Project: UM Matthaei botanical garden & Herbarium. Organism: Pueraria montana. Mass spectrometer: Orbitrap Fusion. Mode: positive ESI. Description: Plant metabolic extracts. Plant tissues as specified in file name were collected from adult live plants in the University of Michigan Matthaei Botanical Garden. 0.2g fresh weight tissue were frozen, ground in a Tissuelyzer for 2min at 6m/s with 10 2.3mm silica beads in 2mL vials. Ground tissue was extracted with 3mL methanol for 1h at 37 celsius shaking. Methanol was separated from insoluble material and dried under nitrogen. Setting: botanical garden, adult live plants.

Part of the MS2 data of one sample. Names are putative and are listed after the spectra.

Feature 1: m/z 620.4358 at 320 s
620.438: 710 <C32H62NO10+ precursor>
602.426: 999 <C32H60NO9+ loss of H2O>
584.416: 695 <C32H58NO8+ loss of 2 H2O>
566.404: 100 <C32H56NO7+ loss of 3 H2O>
554.405: 162 <C31H56NO7+ loss of CH6O3>
550.359: 34
498.340: 37
292.139: 48 <C12H22NO7+>
274.129: 616 <C12H20NO6+>
256.118: 154 <C12H18NO5+>
238.106: 42
232.118: 37
187.059: 40
130.086: 250 <C6H12NO2+>
128.071: 89 <C6H10NO2+>
127.039: 61 <C6H7O3+>
112.076: 31
110.060: 35
109.101: 27
81.071: 29
70.066: 526 <C4H8N+>
Feature 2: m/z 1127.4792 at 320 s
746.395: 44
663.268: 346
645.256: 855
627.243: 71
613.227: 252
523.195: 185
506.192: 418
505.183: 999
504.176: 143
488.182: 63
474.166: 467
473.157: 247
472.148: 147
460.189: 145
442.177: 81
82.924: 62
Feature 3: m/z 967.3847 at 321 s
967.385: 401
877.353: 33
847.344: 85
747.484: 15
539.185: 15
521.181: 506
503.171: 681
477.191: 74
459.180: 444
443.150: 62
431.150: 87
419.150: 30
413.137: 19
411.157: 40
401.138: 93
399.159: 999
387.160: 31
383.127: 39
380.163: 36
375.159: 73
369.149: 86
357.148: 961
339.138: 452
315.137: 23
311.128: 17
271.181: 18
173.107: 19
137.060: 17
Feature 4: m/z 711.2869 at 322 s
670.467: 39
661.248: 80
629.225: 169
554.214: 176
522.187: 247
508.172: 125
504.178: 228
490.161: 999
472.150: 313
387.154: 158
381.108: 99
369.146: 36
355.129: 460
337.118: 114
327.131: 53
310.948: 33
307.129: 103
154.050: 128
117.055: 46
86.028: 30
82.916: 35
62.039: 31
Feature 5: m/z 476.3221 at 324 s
476.323: 125 <C24H46NO8+ precursor>
458.312: 143 <C24H44NO7+ loss of H2O>
440.299: 34
422.291: 21
314.269: 58 <C18H36NO3+>
314.074: 18
296.258: 448 <C18H34NO2+>
280.263: 20
278.248: 999 <C18H32NO+>
266.248: 58 <C17H32NO+>
261.221: 19
260.237: 216 <C18H30N+>
145.101: 17
135.117: 31
133.101: 20
123.117: 17
121.101: 43 <C9H13+>
119.086: 20
109.101: 23
107.086: 18
97.029: 17
96.081: 30
95.086: 29
94.065: 102 <C6H8N+>
93.070: 23
85.029: 37
81.070: 30
70.066: 30
Feature 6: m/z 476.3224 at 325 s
476.322: 123 <C24H46NO8+ precursor>
458.311: 159 <C24H44NO7+ loss of H2O>
440.300: 39
435.198: 23
422.290: 21
314.269: 76 <C18H36NO3+>
296.258: 490 <C18H34NO2+>
280.263: 27
278.248: 999 <C18H32NO+>
266.248: 52 <C17H32NO+>
261.221: 25
260.237: 287 <C18H30N+>
248.237: 27
243.210: 19
149.132: 18
147.117: 19
135.117: 29
133.101: 18
121.101: 42 <C9H13+>
109.101: 25
107.086: 17
96.081: 44 <C6H10N+>
95.086: 33
94.066: 102 <C6H8N+>
93.070: 20
85.029: 36
81.070: 29
70.066: 23
Feature 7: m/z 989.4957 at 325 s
487.341: 405 <C30H47O5+>
469.331: 999 <C30H45O4+>
451.320: 343 <C30H43O3+>
441.336: 363 <C29H45O3+>
439.320: 192 <C29H43O3+>
433.309: 92 <C30H41O2+>
423.325: 283 <C29H43O2+>
411.286: 138
407.330: 143 <C29H43O+>
405.315: 94 <C29H41O+>
395.331: 109 <C28H43O+>
367.299: 92 <C26H39O+>
203.180: 112 <C15H23+>
201.164: 88 <C15H21+>
189.164: 159 <C14H21+>
177.164: 137 <C13H21+>
175.148: 79 <C13H19+>
159.029: 94 <C6H7O5+>
149.132: 129 <C11H17+>
147.065: 118 <C6H11O4+>
145.049: 90 <C6H9O4+>
141.018: 297 <C6H5O4+>
135.117: 77 <C10H15+>
129.055: 189 <C6H9O3+>
111.044: 91 <C6H7O2+>
109.102: 79 <C8H13+>
85.029: 335 <C4H5O2+>
71.050: 88 <C4H7O+>
Feature 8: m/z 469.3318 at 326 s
469.331: 999 <C30H45O4+ precursor>
451.320: 328 <C30H43O3+ loss of H2O>
439.320: 116
423.326: 147 <C29H43O2+ loss of CH2O2>
411.288: 105
407.331: 165 <C29H43O+ loss of CH2O3>
367.299: 111
219.174: 104 <C15H23O+>
215.179: 188 <C16H23+>
205.159: 105 <C14H21O+>
203.179: 189 <C15H23+>
201.164: 285 <C15H21+>
189.164: 275 <C14H21+>
187.148: 112 <C14H19+>
177.164: 146 <C13H21+>
175.148: 164 <C13H19+>
173.132: 113 <C13H17+>
161.132: 167 <C12H17+>
159.117: 133 <C12H15+>
149.132: 195 <C11H17+>
147.117: 171 <C11H15+>
135.117: 114 <C10H15+>
133.101: 163 <C10H13+>
121.101: 146 <C9H13+>
111.081: 144
109.101: 234 <C8H13+>
107.086: 104 <C8H11+>
95.086: 219 <C7H11+>
Feature 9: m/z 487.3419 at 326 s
487.341: 700 <C30H47O5+ precursor>
469.331: 573 <C30H45O4+ loss of H2O>
451.320: 374 <C30H43O3+ loss of 2 H2O>
423.326: 391 <C29H43O2+ loss of CH2O2 + H2O>
217.159: 273 <C15H21O+>
215.180: 273 <C16H23+>
207.174: 286 <C14H23O+>
203.179: 546 <C15H23+>
201.164: 393 <C15H21+>
189.164: 523 <C14H21+>
177.164: 588 <C13H21+>
175.148: 546 <C13H19+>
173.132: 279 <C13H17+>
163.148: 418 <C12H19+>
161.132: 421 <C12H17+>
159.117: 267 <C12H15+>
149.132: 619 <C11H17+>
147.117: 353 <C11H15+>
135.117: 770 <C10H15+>
133.101: 486 <C10H13+>
128.071: 322
123.117: 381 <C9H15+>
121.101: 443 <C9H13+>
111.081: 510 <C7H11O+>
109.101: 696 <C8H13+>
107.086: 354 <C8H11+>
95.086: 999 <C7H11+>
81.070: 324 <C6H9+>
Feature 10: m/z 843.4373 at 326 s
487.341: 338 <C30H47O5+>
469.331: 999 <C30H45O4+>
451.320: 346 <C30H43O3+>
441.336: 341 <C29H45O3+>
439.321: 197 <C29H43O3+>
433.313: 90
423.326: 312 <C29H43O2+>
411.285: 155
407.331: 151 <C29H43O+>
405.315: 98 <C29H41O+>
395.330: 118 <C28H43O+>
367.301: 100 <C26H39O+>
219.174: 91 <C15H23O+>
215.179: 96 <C16H23+>
207.174: 94 <C14H23O+>
203.179: 147 <C15H23+>
201.164: 123 <C15H21+>
189.164: 176 <C14H21+>
177.164: 155 <C13H21+>
163.060: 190 <C6H11O5+>
159.029: 113 <C6H7O5+>
149.132: 172 <C11H17+>
145.049: 154 <C6H9O4+>
141.018: 559 <C6H5O4+>
127.039: 114 <C6H7O3+>
109.101: 126 <C8H13+>
95.086: 110 <C7H11+>
85.029: 149 <C4H5O2+>
Feature 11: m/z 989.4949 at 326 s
487.342: 374 <C30H47O5+>
469.331: 999 <C30H45O4+>
457.331: 94 <C29H45O4+>
451.321: 330 <C30H43O3+>
441.336: 308 <C29H45O3+>
439.321: 196 <C29H43O3+>
433.310: 104 <C30H41O2+>
423.326: 273 <C29H43O2+>
411.287: 146
407.330: 115 <C29H43O+>
405.314: 88 <C29H41O+>
395.331: 110 <C28H43O+>
367.300: 75 <C26H39O+>
215.179: 78 <C16H23+>
203.180: 106 <C15H23+>
201.164: 88 <C15H21+>
189.164: 122 <C14H21+>
177.164: 131 <C13H21+>
163.060: 86 <C6H11O5+>
159.029: 80 <C6H7O5+>
149.133: 120 <C11H17+>
147.065: 108 <C6H11O4+>
141.018: 241 <C6H5O4+>
129.055: 200 <C6H9O3+>
111.044: 85 <C6H7O2+>
109.101: 80 <C8H13+>
85.029: 349 <C4H5O2+>
71.050: 86 <C4H7O+>
Feature 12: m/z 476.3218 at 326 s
476.326: 158 <C24H46NO8+ precursor>
458.312: 159 <C24H44NO7+ loss of H2O>
440.304: 44
422.289: 26
314.270: 63 <C18H36NO3+>
314.075: 38
296.258: 466 <C18H34NO2+>
280.264: 28
278.248: 999 <C18H32NO+>
266.248: 40
261.222: 22
260.237: 273 <C18H30N+>
248.237: 32
243.210: 21
203.179: 22
145.101: 22
135.117: 35
133.101: 25
121.101: 43 <C9H13+>
109.102: 27
107.086: 22
96.081: 43 <C6H10N+>
95.086: 35
94.065: 103 <C6H8N+>
93.070: 21
85.029: 34
81.071: 27
70.066: 38
Feature 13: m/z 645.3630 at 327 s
645.362: 260 <C36H53O10+ precursor>
469.332: 664 <C30H45O4+>
451.320: 456 <C30H43O3+>
423.326: 196 <C29H43O2+>
407.330: 172 <C29H43O+>
405.315: 227 <C29H41O+>
365.196: 340 <C20H29O6+>
293.175: 156 <C17H25O4+>
275.165: 180 <C17H23O3+>
217.159: 159 <C15H21O+>
203.179: 324 <C15H23+>
201.164: 290 <C15H21+>
189.164: 999 <C14H21+>
187.149: 159
177.164: 167 <C13H21+>
175.148: 267 <C13H19+>
173.133: 146 <C13H17+>
163.148: 141 <C12H19+>
161.132: 188 <C12H17+>
159.117: 165 <C12H15+>
149.133: 388 <C11H17+>
147.117: 171 <C11H15+>
135.117: 301 <C10H15+>
133.101: 222 <C10H13+>
121.101: 275 <C9H13+>
119.086: 180 <C9H11+>
109.101: 463 <C8H13+>
95.086: 365 <C7H11+>
Feature 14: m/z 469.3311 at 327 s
469.331: 999 <C30H45O4+ precursor>
451.321: 252 <C30H43O3+ loss of H2O>
439.319: 98 <C29H43O3+ loss of CH2O>
433.309: 121 <C30H41O2+ loss of 2 H2O>
423.325: 119 <C29H43O2+ loss of CH2O2>
411.288: 100 <C27H39O3+ loss of C3H6O>
407.332: 138 <C29H43O+ loss of CH2O3>
405.314: 89 <C29H41O+ loss of CH2O2 + H2O>
367.300: 108 <C26H39O+>
245.154: 89 <C16H21O2+>
215.179: 147 <C16H23+>
203.179: 184 <C15H23+>
201.164: 219 <C15H21+>
189.164: 195 <C14H21+>
187.148: 102 <C14H19+>
177.164: 118 <C13H21+>
175.148: 157 <C13H19+>
173.132: 87 <C13H17+>
163.148: 90 <C12H19+>
161.132: 142 <C12H17+>
159.117: 94 <C12H15+>
149.133: 160 <C11H17+>
147.117: 101 <C11H15+>
133.101: 120 <C10H13+>
121.101: 123 <C9H13+>
111.081: 108 <C7H11O+>
109.101: 182 <C8H13+>
95.086: 166 <C7H11+>
Feature 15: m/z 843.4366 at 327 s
747.523: 92
487.341: 361 <C30H47O5+>
469.331: 999 <C30H45O4+>
451.319: 389 <C30H43O3+>
441.334: 323 <C29H45O3+>
439.322: 190 <C29H43O3+>
433.308: 100
423.325: 272 <C29H43O2+>
411.288: 163 <C27H39O3+>
407.332: 188 <C29H43O+>
405.315: 129 <C29H41O+>
395.329: 107
215.179: 95 <C16H23+>
201.163: 113 <C15H21+>
191.180: 106 <C14H23+>
189.164: 147 <C14H21+>
177.164: 112 <C13H21+>
163.148: 100 <C12H19+>
163.060: 257 <C6H11O5+>
159.029: 196 <C6H7O5+>
149.132: 154 <C11H17+>
145.049: 174 <C6H9O4+>
141.018: 536 <C6H5O4+>
135.117: 97 <C10H15+>
127.039: 139 <C6H7O3+>
109.102: 139 <C8H13+>
95.086: 93 <C7H11+>
85.029: 145 <C4H5O2+>
Feature 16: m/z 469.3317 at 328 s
469.332: 999 <C30H45O4+ precursor>
451.320: 302 <C30H43O3+ loss of H2O>
439.321: 121 <C29H43O3+ loss of CH2O>
433.309: 135 <C30H41O2+ loss of 2 H2O>
423.323: 144
407.331: 128 <C29H43O+ loss of CH2O3>
405.133: 136
219.174: 157 <C15H23O+>
219.065: 304 <C12H11O4+>
215.180: 122 <C16H23+>
203.180: 231 <C15H23+>
201.164: 217 <C15H21+>
201.054: 182 <C12H9O3+>
189.164: 225 <C14H21+>
187.148: 142 <C14H19+>
175.148: 175 <C13H19+>
167.034: 328 <C8H7O4+>
161.132: 143 <C12H17+>
149.132: 178 <C11H17+>
147.117: 188 <C11H15+>
137.060: 383 <C8H9O2+>
133.101: 145 <C10H13+>
121.101: 166 <C9H13+>
111.081: 193 <C7H11O+>
109.101: 260 <C8H13+>
107.086: 160 <C8H11+>
97.029: 543 <C5H5O2+>
95.086: 275 <C7H11+>
Feature 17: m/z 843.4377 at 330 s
487.341: 330 <C30H47O5+>
469.331: 999 <C30H45O4+>
451.320: 346 <C30H43O3+>
441.336: 361 <C29H45O3+>
439.321: 215 <C29H43O3+>
433.310: 105 <C30H41O2+>
423.325: 311 <C29H43O2+>
411.286: 144
407.331: 144 <C29H43O+>
405.315: 110 <C29H41O+>
395.331: 143 <C28H43O+>
367.299: 101 <C26H39O+>
215.179: 99 <C16H23+>
203.179: 150 <C15H23+>
201.164: 119 <C15H21+>
189.164: 165 <C14H21+>
177.164: 174 <C13H21+>
175.148: 99 <C13H19+>
163.060: 220 <C6H11O5+>
159.029: 108 <C6H7O5+>
149.132: 163 <C11H17+>
145.050: 177 <C6H9O4+>
141.018: 539 <C6H5O4+>
135.117: 104 <C10H15+>
127.039: 118 <C6H7O3+>
109.101: 130 <C8H13+>
95.086: 92 <C7H11+>
85.029: 137 <C4H5O2+>
Feature 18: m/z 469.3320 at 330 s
469.331: 999 <C30H45O4+ precursor>
451.321: 327 <C30H43O3+ loss of H2O>
439.321: 131
433.309: 139 <C30H41O2+ loss of 2 H2O>
423.326: 130 <C29H43O2+ loss of CH2O2>
411.288: 122
407.331: 168 <C29H43O+ loss of CH2O3>
367.300: 120
219.174: 121 <C15H23O+>
215.179: 179 <C16H23+>
205.159: 118 <C14H21O+>
203.179: 227 <C15H23+>
201.164: 290 <C15H21+>
189.164: 284 <C14H21+>
187.148: 114 <C14H19+>
177.164: 158 <C13H21+>
175.148: 177 <C13H19+>
173.132: 127 <C13H17+>
161.132: 210 <C12H17+>
159.117: 149 <C12H15+>
149.132: 216 <C11H17+>
147.117: 159 <C11H15+>
135.117: 115 <C10H15+>
133.101: 178 <C10H13+>
121.101: 170 <C9H13+>
111.081: 149
109.101: 274 <C8H13+>
95.086: 207 <C7H11+>
Feature 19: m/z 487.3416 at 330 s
487.343: 556 <C30H47O5+ precursor>
469.331: 618 <C30H45O4+ loss of H2O>
457.331: 241
451.320: 320
423.326: 351 <C29H43O2+ loss of CH2O2 + H2O>
293.174: 252
217.159: 284
215.179: 252 <C16H23+>
207.174: 290
203.179: 446 <C15H23+>
201.164: 325 <C15H21+>
189.164: 493 <C14H21+>
177.164: 539 <C13H21+>
175.148: 553 <C13H19+>
173.133: 260 <C13H17+>
163.148: 425 <C12H19+>
161.132: 396 <C12H17+>
149.133: 550 <C11H17+>
147.117: 316 <C11H15+>
135.117: 710 <C10H15+>
133.101: 422 <C10H13+>
123.117: 373 <C9H15+>
121.101: 408 <C9H13+>
111.081: 505
109.101: 671 <C8H13+>
107.086: 366 <C8H11+>
95.086: 999 <C7H11+>
81.070: 265 <C6H9+>
Feature 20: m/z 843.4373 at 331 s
487.341: 333 <C30H47O5+>
469.331: 999 <C30H45O4+>
457.331: 97 <C29H45O4+>
451.320: 340 <C30H43O3+>
441.336: 338 <C29H45O3+>
439.321: 212 <C29H43O3+>
433.309: 105 <C30H41O2+>
423.326: 315 <C29H43O2+>
411.286: 131
407.331: 141 <C29H43O+>
405.315: 119 <C29H41O+>
395.331: 144 <C28H43O+>
367.299: 109 <C26H39O+>
215.179: 101 <C16H23+>
203.179: 168 <C15H23+>
201.164: 127 <C15H21+>
189.164: 170 <C14H21+>
177.164: 150 <C13H21+>
175.148: 105 <C13H19+>
163.060: 180 <C6H11O5+>
159.029: 128 <C6H7O5+>
149.132: 175 <C11H17+>
145.050: 152 <C6H9O4+>
141.018: 511 <C6H5O4+>
127.039: 97 <C6H7O3+>
109.101: 125 <C8H13+>
95.086: 97 <C7H11+>
85.029: 148 <C4H5O2+>
Feature 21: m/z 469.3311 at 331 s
469.331: 999 <C30H45O4+ precursor>
451.321: 331 <C30H43O3+ loss of H2O>
439.320: 136
433.310: 138 <C30H41O2+ loss of 2 H2O>
423.325: 161 <C29H43O2+ loss of CH2O2>
411.288: 142
407.331: 191 <C29H43O+ loss of CH2O3>
367.300: 129
217.159: 111 <C15H21O+>
215.179: 192 <C16H23+>
205.159: 131 <C14H21O+>
203.179: 221 <C15H23+>
201.164: 277 <C15H21+>
189.164: 291 <C14H21+>
187.148: 126 <C14H19+>
177.164: 165 <C13H21+>
175.148: 171 <C13H19+>
173.132: 130 <C13H17+>
161.132: 173 <C12H17+>
159.117: 133 <C12H15+>
149.132: 231 <C11H17+>
147.117: 154 <C11H15+>
135.117: 115 <C10H15+>
133.101: 158 <C10H13+>
121.101: 141 <C9H13+>
111.081: 148
109.101: 233 <C8H13+>
95.086: 203 <C7H11+>
Feature 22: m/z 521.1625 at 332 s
521.163: 913 <C23H30NaO12+ precursor>
349.089: 999 <C15H18NaO8+>
331.079: 240 <C15H16NaO7+>
289.069: 42 <C13H14NaO6+>
229.047: 11
213.073: 393 <C8H14NaO5+>
195.063: 11
147.044: 35

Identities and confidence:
1 (620.4358): Ion C32H62NO10+; neutral C32H61NO10, RDBE 3; structure open.
2 (1127.4792): Unknown.
3 (967.3847): Unknown.
4 (711.2869): No annotation.
5 (476.3221): Likely formula C24H45NO8 ([M+H]+, ion C24H46NO8+).
6 (476.3224): Likely formula C24H45NO8 ([M+H]+, ion C24H46NO8+).
7 (989.4957): Likely formula C48H76O21 ([M+H]+, ion C48H77O21+). Confidence 0.98.
8 (469.3318): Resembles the [M+H-H2O]+ spectrum of Asiatic Acid (CC1CCC2(C(=O)O)CCC3(C)C(=CCC4C5(C)CC(O)C(O)C(C)(CO)C5CCC43C)C2C1C, m/z 471.3469); the precursor differs by -H2. Ion formula C30H45O4+. The formula is firmer than the structure. Co-elutes with 7, which gives this ion as a fragment: possibly formed in the source.
9 (487.3419): The ion is C30H47O5+. Confidence 1.00.
10 (843.4373): Likely formula C42H66O17 ([M+H]+, ion C42H67O17+). Confidence 0.92.
11 (989.4949): Likely formula C48H76O21 ([M+H]+, ion C48H77O21+).
12 (476.3218): Likely formula C24H45NO8 ([M+H]+, ion C24H46NO8+).
13 (645.3630): The ion is C36H53O10+. Confidence 0.96.
14 (469.3311): The ion is C30H45O4+. Confidence 1.00. Co-elutes with 9, which gives this ion as a fragment: possibly formed in the source.
15 (843.4366): Likely formula C42H66O17 ([M+H]+, ion C42H67O17+). Confidence 0.92.
16 (469.3317): The ion is C30H45O4+. May be an in-source fragment of 10.
17 (843.4377): Likely formula C42H66O17 ([M+H]+, ion C42H67O17+).
18 (469.3320): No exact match. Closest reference: Asiatic Acid, CC1CCC2(C(=O)O)CCC3(C)C(=CCC4C5(C)CC(O)C(O)C(C)(CO)C5CCC43C)C2C1C ([M+H-H2O]+ 471.3469), shifted by -2.0157 (-H2). Ion formula C30H45O4+. The scaffold is a hypothesis. Possibly an in-source product of 13.
19 (487.3416): Level 3: related to the [M+H]+ ion of Betulonic acid, C=C(C)C1CCC2(C(=O)O)CCC3(C)C(CCC4C5(C)CCC(=O)C(C)(C)C5CCC43C)C12, with +O2 (+31.9898 Da). Ion C30H47O5+, neutral C30H46O5. The link is tentative. Possibly an in-source product of 15.
20 (843.4373): Likely formula C42H66O17 ([M+H]+, ion C42H67O17+). Confidence 0.92.
21 (469.3311): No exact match. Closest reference: Asiatic Acid, CC1CCC2(C(=O)O)CCC3(C)C(=CCC4C5(C)CC(O)C(O)C(C)(CO)C5CCC43C)C2C1C ([M+H-H2O]+ 471.3469), shifted by -2.0157 (-H2). That gives C30H45O4+. The scaffold is a hypothesis. Possibly an in-source product of 15.
22 (521.1625): Likely formula C23H30O12 ([M+Na]+, ion C23H30NaO12+).
Possible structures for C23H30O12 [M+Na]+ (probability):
- CC(C)CC(CC(=O)O)(OC1OC(COC(=O)C=Cc2ccc(O)cc2)C(O)C(O)C1O)C(=O)O (in silico): 10%
- other: 90%
